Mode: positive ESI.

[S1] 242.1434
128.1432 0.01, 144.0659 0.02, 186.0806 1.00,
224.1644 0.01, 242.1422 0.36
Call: [M+H]+ of C10H19N5S: Terbutryn, CCNc1nc(NC(C)(C)C)nc(SC)n1. Likely class: Triazines. Confidence 0.95. Retention 659 s.
Ranked candidates for C10H19N5S [M+H]+: Terbutryn, CCNc1nc(NC(C)(C)C)nc(SC)n1 (0.95); not listed (0.05)
Peak formulas, by exact mass: m/z 242.1422 precursor; m/z 186.0806 C6H12N5S+ from *Nc1nc(NCC)nc(SC)n1

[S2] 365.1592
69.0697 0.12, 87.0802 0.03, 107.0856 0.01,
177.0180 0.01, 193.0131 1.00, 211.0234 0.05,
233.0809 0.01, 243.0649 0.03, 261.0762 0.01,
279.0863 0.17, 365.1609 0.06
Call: Best ion formula, uncertain: C19H25O7+. Confidence 0.83. Retention 651 s.
Peak formulas, by exact mass: m/z 365.1609 precursor; m/z 279.0863 C14H15O6+; m/z 211.0234 C9H7O6+; m/z 193.0131 C9H5O5+; m/z 69.0697 C5H9+

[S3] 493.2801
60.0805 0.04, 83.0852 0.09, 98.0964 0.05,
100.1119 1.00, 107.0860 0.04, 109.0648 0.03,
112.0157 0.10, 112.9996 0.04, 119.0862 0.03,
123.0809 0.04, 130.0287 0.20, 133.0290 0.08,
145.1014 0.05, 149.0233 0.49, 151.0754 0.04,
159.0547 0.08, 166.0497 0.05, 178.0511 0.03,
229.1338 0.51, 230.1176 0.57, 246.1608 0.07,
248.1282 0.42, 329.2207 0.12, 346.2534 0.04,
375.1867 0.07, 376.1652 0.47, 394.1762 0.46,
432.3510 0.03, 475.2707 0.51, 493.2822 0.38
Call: Composition C28H37N4O4+; not identified further. Likely class: Benzene and substituted derivatives. Confidence 0.96. Retention 658 s.
Peak formulas, by exact mass: m/z 493.2822 precursor; m/z 475.2707 C28H35N4O3+; m/z 394.1762 C22H24N3O4+; m/z 376.1652 C22H22N3O3+; m/z 248.1282 C14H18NO3+; m/z 230.1176 C14H16NO2+; m/z 229.1338 C14H17N2O+; m/z 166.0497 C8H8NO3+; m/z 159.0547 C9H7N2O+; m/z 149.0233 C8H5O3+; m/z 145.1014 C11H13+; m/z 133.0290 C8H5O2+; m/z 112.0157 C5H4O3+•; m/z 100.1119 C6H14N+; m/z 98.0964 C6H12N+; m/z 83.0852 C6H11+; m/z 60.0805 C3H10N+

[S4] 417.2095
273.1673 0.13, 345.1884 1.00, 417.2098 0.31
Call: C18H34NaO9+; most likely C18H34O9 as [M+Na]+. No structure assigned. Confidence 0.95. Retention 646 s.
Ranked candidates for C18H34O9 [M+Na]+: O=C(O)CCOCCCOCCCOCCCOCCCOCCC(=O)O (in silico) (0.15); C=CCOCCOCCOCCOCCOCCOCCOCCC(=O)O (0.08); not listed (0.77)
Peak formulas, by exact mass: m/z 417.2098 precursor; m/z 345.1884 C15H30NaO7+; m/z 273.1673 C12H26NaO5+

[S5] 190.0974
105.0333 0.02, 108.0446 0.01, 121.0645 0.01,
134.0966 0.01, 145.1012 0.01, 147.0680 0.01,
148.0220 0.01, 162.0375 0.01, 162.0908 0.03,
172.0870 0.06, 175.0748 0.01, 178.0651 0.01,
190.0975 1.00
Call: Composition C10H12N3O+; not identified further. Confidence 1.00. Retention 644 s.
Peak formulas, by exact mass: m/z 190.0975 precursor; m/z 172.0870 C10H10N3+; m/z 134.0966 C9H12N+; m/z 121.0645 C8H9O+; m/z 108.0446 C6H6NO+; m/z 105.0333 C7H5O+

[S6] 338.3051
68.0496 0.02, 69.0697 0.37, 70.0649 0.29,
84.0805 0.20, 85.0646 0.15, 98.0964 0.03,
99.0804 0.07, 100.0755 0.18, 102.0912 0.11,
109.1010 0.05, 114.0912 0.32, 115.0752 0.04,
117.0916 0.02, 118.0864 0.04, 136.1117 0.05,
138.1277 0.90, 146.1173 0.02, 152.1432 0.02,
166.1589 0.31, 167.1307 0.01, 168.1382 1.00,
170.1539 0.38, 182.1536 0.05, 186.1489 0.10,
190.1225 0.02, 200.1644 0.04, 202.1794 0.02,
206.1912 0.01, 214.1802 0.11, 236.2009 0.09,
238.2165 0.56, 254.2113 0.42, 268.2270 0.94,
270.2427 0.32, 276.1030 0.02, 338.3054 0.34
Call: Composition C21H40NO2+; not identified further. Confidence 0.92. Retention 660 s.
Peak formulas, by exact mass: m/z 338.3054 precursor; m/z 270.2427 C16H32NO2+; m/z 268.2270 C16H30NO2+; m/z 254.2113 C15H28NO2+; m/z 238.2165 C15H28NO+; m/z 236.2009 C15H26NO+; m/z 214.1802 C12H24NO2+; m/z 186.1489 C10H20NO2+; m/z 182.1536 C11H20NO+; m/z 170.1539 C10H20NO+; m/z 168.1382 C10H18NO+; m/z 166.1589 C11H20N+; m/z 138.1277 C9H16N+; m/z 136.1117 C9H14N+; m/z 114.0912 C6H12NO+; m/z 109.1010 C8H13+; m/z 102.0912 C5H12NO+; m/z 100.0755 C5H10NO+; m/z 99.0804 C6H11O+; m/z 85.0646 C5H9O+; m/z 84.0805 C5H10N+; m/z 70.0649 C4H8N+; m/z 69.0697 C5H9+

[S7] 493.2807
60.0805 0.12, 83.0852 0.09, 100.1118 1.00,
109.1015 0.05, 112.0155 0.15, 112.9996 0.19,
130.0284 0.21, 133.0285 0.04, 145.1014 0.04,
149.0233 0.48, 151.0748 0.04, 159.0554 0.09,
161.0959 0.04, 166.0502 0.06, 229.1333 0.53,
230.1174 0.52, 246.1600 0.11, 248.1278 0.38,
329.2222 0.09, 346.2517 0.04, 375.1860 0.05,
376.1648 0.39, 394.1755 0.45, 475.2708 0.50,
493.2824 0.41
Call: Composition C28H37N4O4+; not identified further. Confidence 0.96. Retention 666 s.
Peak formulas, by exact mass: m/z 493.2824 precursor; m/z 475.2708 C28H35N4O3+; m/z 394.1755 C22H24N3O4+; m/z 376.1648 C22H22N3O3+; m/z 375.1860 C27H23N2+; m/z 346.2517 C25H32N+; m/z 329.2222 C20H29N2O2+; m/z 248.1278 C14H18NO3+; m/z 246.1600 C14H20N3O+; m/z 230.1174 C14H16NO2+; m/z 229.1333 C14H17N2O+; m/z 166.0502 C8H8NO3+; m/z 159.0554 C9H7N2O+; m/z 151.0748 C9H11O2+; m/z 149.0233 C8H5O3+; m/z 112.0155 C5H4O3+•; m/z 109.1015 C8H13+; m/z 100.1118 C6H14N+; m/z 83.0852 C6H11+; m/z 60.0805 C3H10N+

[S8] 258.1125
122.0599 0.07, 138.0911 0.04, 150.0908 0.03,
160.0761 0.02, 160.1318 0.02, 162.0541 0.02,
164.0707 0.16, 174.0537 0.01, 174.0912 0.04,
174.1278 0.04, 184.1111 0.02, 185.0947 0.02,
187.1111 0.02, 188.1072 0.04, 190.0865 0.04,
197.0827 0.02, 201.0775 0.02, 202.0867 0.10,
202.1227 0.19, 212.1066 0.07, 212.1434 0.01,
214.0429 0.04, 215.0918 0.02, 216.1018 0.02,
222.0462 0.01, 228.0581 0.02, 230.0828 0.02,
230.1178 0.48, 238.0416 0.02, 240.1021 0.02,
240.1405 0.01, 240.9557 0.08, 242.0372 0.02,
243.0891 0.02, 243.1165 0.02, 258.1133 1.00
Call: Composition C15H16NO3+; not identified further. Confidence 0.99. Retention 674 s.
Peak formulas, by exact mass: m/z 258.1133 precursor; m/z 240.1021 C15H14NO2+; m/z 230.1178 C14H16NO2+; m/z 212.1066 C14H14NO+; m/z 202.1227 C13H16NO+; m/z 202.0867 C12H12NO2+; m/z 190.0865 C11H12NO2+; m/z 188.1072 C12H14NO+; m/z 184.1111 C13H14N+; m/z 174.1278 C12H16N+; m/z 174.0912 C11H12NO+; m/z 164.0707 C9H10NO2+; m/z 162.0541 C9H8NO2+; m/z 160.0761 C10H10NO+; m/z 150.0908 C9H12NO+; m/z 138.0911 C8H12NO+; m/z 122.0599 C7H8NO+

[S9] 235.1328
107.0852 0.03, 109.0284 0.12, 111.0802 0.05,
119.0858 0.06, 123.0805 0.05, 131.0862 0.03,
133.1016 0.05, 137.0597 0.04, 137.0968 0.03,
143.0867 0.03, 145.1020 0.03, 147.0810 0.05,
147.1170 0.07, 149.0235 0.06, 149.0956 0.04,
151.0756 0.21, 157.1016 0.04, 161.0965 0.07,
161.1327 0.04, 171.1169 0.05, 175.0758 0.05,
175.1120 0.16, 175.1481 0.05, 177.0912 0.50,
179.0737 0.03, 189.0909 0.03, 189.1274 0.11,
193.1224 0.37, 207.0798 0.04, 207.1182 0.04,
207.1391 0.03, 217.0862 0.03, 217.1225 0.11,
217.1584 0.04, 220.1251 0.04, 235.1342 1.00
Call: Composition C14H19O3+; not identified further. Confidence 1.00. Retention 664 s.
Peak formulas, by exact mass: m/z 235.1342 precursor; m/z 217.1225 C14H17O2+; m/z 193.1224 C12H17O2+; m/z 189.1274 C13H17O+; m/z 189.0909 C12H13O2+; m/z 177.0912 C11H13O2+; m/z 175.1120 C12H15O+; m/z 175.0758 C11H11O2+; m/z 171.1169 C13H15+; m/z 161.1327 C12H17+; m/z 161.0965 C11H13O+; m/z 157.1016 C12H13+; m/z 151.0756 C9H11O2+; m/z 149.0956 C10H13O+; m/z 149.0235 C8H5O3+; m/z 147.1170 C11H15+; m/z 147.0810 C10H11O+; m/z 145.1020 C11H13+; m/z 137.0968 C9H13O+; m/z 137.0597 C8H9O2+; m/z 133.1016 C10H13+; m/z 131.0862 C10H11+; m/z 123.0805 C8H11O+; m/z 119.0858 C9H11+; m/z 111.0802 C7H11O+; m/z 109.0284 C6H5O2+; m/z 107.0852 C8H11+

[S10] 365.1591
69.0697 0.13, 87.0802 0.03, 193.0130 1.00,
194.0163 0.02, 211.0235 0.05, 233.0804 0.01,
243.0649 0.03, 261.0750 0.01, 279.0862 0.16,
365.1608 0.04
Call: Best ion formula, uncertain: C19H25O7+. Confidence 0.83. Retention 661 s.
Peak formulas, by exact mass: m/z 365.1608 precursor; m/z 279.0862 C14H15O6+; m/z 211.0235 C9H7O6+; m/z 193.0130 C9H5O5+; m/z 69.0697 C5H9+

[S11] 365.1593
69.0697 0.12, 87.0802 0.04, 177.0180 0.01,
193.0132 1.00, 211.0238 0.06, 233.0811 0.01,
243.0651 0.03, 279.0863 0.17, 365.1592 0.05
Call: Best ion formula, uncertain: C19H25O7+. Confidence 0.83. Retention 660 s.
Peak formulas, by exact mass: m/z 365.1592 precursor; m/z 279.0863 C14H15O6+; m/z 211.0238 C9H7O6+; m/z 193.0132 C9H5O5+; m/z 69.0697 C5H9+

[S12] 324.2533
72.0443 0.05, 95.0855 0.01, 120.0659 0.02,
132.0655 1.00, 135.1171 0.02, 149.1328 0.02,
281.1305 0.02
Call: Best ion formula, uncertain: C19H34NO3+. Confidence 0.72. Retention 664 s.
Peak formulas, by exact mass: m/z 132.0655 C5H10NO3+; m/z 72.0443 C3H6NO+

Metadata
Source given for the study: environmental samples
Mass spectrometer: Q Exactive
Preparation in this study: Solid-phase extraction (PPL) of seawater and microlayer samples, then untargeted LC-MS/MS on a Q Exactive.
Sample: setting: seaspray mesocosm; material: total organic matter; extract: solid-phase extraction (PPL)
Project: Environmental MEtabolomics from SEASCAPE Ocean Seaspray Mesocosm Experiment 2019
